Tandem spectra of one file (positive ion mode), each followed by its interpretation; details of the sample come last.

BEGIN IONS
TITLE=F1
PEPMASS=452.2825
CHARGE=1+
140.038 100 C3H10NO3S+
313.253 13 C22H33O+ (loss of C3H9NO3S)
89.060 11
452.282 6 C25H42NO4S+ precursor
133.086 6
435.369 3
93.070 3 C7H9+
239.148 2
81.070 2 C6H9+
201.164 2 C15H21+
119.086 2 C9H11+
121.101 2 C9H13+
147.117 2 C11H15+
END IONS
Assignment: Level 3: related to the [M+H-H2O]+ ion of a known compound, CC(CCC(=O)N(C)CCS(=O)(=O)O)C1CCC2C3CCC4CC(O)CCC4(C)C3CCC12C, with -C2H4 (-28.0313 Da). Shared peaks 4, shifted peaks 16. That gives C25H42NO4S+. The link is tentative. Eluted at 682 s.

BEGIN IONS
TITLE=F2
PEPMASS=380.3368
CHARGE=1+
89.060 100
133.086 39
363.311 37 C20H43O5+ (loss of NH3)
339.158 37
195.123 32 C8H19O5+ (loss of C12H27N)
142.939 22
85.101 17 C6H13+
107.070 9 C4H11O3+
177.112 9
151.096 6 C6H15O4+
257.248 4
97.101 3
97.065 3
113.132 2
END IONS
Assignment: 3,6,9,12-Tetraoxatetracosan-1-ol, CCCCCCCCCCCCOCCOCCOCCOCCO or a close isomer (C20H42O5, [M+NH4]+). Class: Organooxygen compounds. (p = 0.93). Eluted at 678 s.
Ranked candidates for C20H42O5 [M+NH4]+: 3,6,9,12-Tetraoxatetracosan-1-ol, CCCCCCCCCCCCOCCOCCOCCOCCO 44%; other 56%

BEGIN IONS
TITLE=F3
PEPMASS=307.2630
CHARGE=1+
203.179 100 C15H23+ (loss of C5H12O2)
81.070 93 C6H9+
289.253 91 C20H33O+ (loss of H2O)
109.101 83 C8H13+ (loss of C12H22O2)
137.132 74 C10H17+ (loss of C10H18O2)
95.086 67 C7H11+
307.262 65 C20H35O2+ precursor
271.242 65 C20H31+ (loss of 2 H2O)
123.117 51 C9H15+ (loss of C11H20O2)
127.112 38 C8H15O+ (loss of C12H20O)
89.060 37
147.117 35 C11H15+ (loss of C9H20O2)
149.132 33 C11H17+ (loss of C9H18O2)
135.117 30 C10H15+ (loss of C10H20O2)
163.148 29 C12H19+ (loss of C8H16O2)
121.101 26 C9H13+ (loss of C11H22O2)
107.085 26 C8H11+
119.086 22 C9H11+ (loss of C11H24O2)
191.179 21 C14H23+ (loss of C6H12O2)
83.086 20 C6H11+
153.127 19 C10H17O+ (loss of C10H18O)
261.249 18
187.148 17
217.195 17 C16H25+ (loss of C4H10O2)
161.133 17 C12H17+ (loss of C8H18O2)
159.117 15 C12H15+ (loss of C8H20O2)
93.070 14 C7H9+
133.101 14 C10H13+ (loss of C10H22O2)
END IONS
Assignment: The ion is C20H35O2+. (p = 1.00). Eluted at 663 s.

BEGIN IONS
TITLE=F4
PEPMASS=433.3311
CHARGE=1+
415.320 100 C27H43O3+ (loss of H2O)
397.310 70 C27H41O2+ (loss of 2 H2O)
433.329 37 C27H45O4+ precursor
95.085 29 C7H11+
107.049 27 C7H7O+
83.086 21 C6H11+
373.311 21
119.085 20 C9H11+
81.070 20 C6H9+
315.269 19
109.101 18 C8H13+
189.091 18 C12H13O2+
273.258 18
107.085 17 C8H11+
133.101 16 C10H13+
161.133 16 C12H17+
379.302 15
145.101 15 C11H13+
121.101 14 C9H13+
355.301 13
105.070 13 C8H9+
135.116 12 C10H15+
131.086 12 C10H11+
97.101 12 C7H13+
147.117 12 C11H15+
123.117 11 C9H15+
157.101 11 C12H13+
285.185 11
END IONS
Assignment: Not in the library, but it fragments like cholestan-6-oxo-3,5-diol (LMST01010126) (CC(C)CCCC(C)C1CCC2C3CC(=O)C4(O)CC(O)CCC4(C)C3CCC12C) offset by +13.9793 = +O -H2. (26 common, 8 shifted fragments) Formula C27H44O4, [M+H]+. Treat the relationship as a lead only. Eluted at 663 s.

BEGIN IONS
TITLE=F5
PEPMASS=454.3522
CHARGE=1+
143.070 100 C7H11O3+
372.166 71
391.320 52 C25H43O3+ (loss of CH5NO2)
419.315 52 C26H43O4+ (loss of H2O + NH3)
373.310 41 C25H41O2+ (loss of CH7NO3)
401.304 34 C26H41O3+ (loss of 2 H2O + NH3)
383.295 28 C26H39O2+ (loss of H9NO3)
371.164 19
359.294 14 C24H39O2+ (loss of C2H9NO3)
109.101 13 C8H13+
95.086 13 C7H11+
125.060 12 C7H9O2+
81.070 10 C6H9+
313.289 10 C23H37+ (loss of C3H11NO5)
121.101 8 C9H13+
135.117 7 C10H15+
97.065 7 C6H9O+
133.101 7 C10H13+
365.282 6
97.101 6 C7H13+
107.086 6 C8H11+
201.164 6 C15H21+
163.148 6 C12H19+
219.211 6 C16H27+
115.039 6 C5H7O3+
123.117 6 C9H15+
83.086 6 C6H11+
83.049 6 C5H7O+
END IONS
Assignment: Ion C26H48NO5+, likely [M+NH4]+ of C26H44O5; structure open. (p = 0.96). Eluted at 661 s.

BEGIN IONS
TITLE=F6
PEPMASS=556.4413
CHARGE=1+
89.060 100 C4H9O2+
133.086 49 C6H13O3+
177.112 18 C8H17O4+
85.101 17 C6H13+
257.248 11 C16H33O2+
117.091 8 C6H13O2+
539.415 6 C28H59O9+ (loss of NH3)
371.225 6
299.063 5
87.044 4 C4H7O2+
213.222 4 C14H29O+
113.132 4 C8H17+
111.117 4 C8H15+
97.101 4
91.057 4
83.086 3
124.071 3
221.137 3
85.076 3
165.055 3
END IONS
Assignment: The ion is C28H62NO9+. Class: Organooxygen compounds. (p = 1.00). Eluted at 695 s.

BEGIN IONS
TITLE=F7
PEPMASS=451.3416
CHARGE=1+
415.321 100 C27H43O3+ (loss of 2 H2O)
397.311 40 C27H41O2+ (loss of 3 H2O)
95.086 16 C7H11+
433.329 15
373.310 13 C25H41O2+ (loss of C2H6O3)
189.092 13 C12H13O2+
315.269 11 C22H35O+ (loss of C5H12O4)
273.257 11 C20H33+ (loss of C7H14O5)
379.299 10 C27H39O+ (loss of H8O4)
109.101 9 C8H13+
81.070 9 C6H9+
83.086 8 C6H11+
97.101 7 C7H13+
121.101 7 C9H13+
107.049 7 C7H7O+
107.086 7 C8H11+
135.117 6 C10H15+
133.101 6 C10H13+
369.150 6
123.117 6 C9H15+
93.070 6 C7H9+
297.259 6
285.187 5
147.117 5 C11H15+
159.117 5 C12H15+
369.315 5 C26H41O+ (loss of CH6O4)
161.132 5 C12H17+
355.297 5
END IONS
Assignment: The ion is C27H47O5+. (p = 1.00). Eluted at 664 s.

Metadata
Source given for the study: environmental samples
Acquired on: Q Exactive
Preparation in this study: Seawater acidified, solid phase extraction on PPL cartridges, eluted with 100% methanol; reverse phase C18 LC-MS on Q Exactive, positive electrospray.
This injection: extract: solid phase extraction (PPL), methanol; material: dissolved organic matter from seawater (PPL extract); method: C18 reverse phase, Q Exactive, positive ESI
Project: Lab ETNP 2017 and 2018
Tags: DOM, marine metabolomes
